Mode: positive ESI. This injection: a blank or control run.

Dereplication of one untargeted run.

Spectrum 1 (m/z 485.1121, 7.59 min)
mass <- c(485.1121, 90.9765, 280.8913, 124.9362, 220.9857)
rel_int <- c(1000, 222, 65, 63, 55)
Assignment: Composition C23H21F3N2NaO3S+; not identified further. Another ion of the same compound would help confirm this. (p = 0.97)

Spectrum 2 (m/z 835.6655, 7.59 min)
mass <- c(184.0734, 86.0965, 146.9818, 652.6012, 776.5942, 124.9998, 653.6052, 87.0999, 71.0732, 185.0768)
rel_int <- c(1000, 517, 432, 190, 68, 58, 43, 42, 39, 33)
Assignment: Composition C47H93N2NaO6P+; not identified further. Class: Sphingolipids. (p = 0.92).
Fragment ions: 86.0965: C5H12N+; 146.9818: C2H5NaO4P+; 776.5942: C44H84NNaO6P+ (loss of C3H9N)

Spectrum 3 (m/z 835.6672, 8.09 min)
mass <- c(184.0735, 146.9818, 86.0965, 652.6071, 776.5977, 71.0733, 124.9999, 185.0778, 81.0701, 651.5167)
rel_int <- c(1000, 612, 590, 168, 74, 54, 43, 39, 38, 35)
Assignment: Composition C47H93N2NaO6P+; not identified further. Class: Sphingolipids. (p = 0.92).
Fragment ions: 86.0965: C5H12N+; 146.9818: C2H5NaO4P+

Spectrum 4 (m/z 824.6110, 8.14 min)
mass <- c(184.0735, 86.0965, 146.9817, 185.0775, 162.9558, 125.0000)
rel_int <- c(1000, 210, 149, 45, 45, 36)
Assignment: Ion C47H87NO8P+, likely [M+H]+ of C47H86NO8P; structure open. Class: Glycerophospholipids. (p = 0.96).
Fragment ions: 86.0965: C5H12N+; 184.0735: C5H15NO4P+
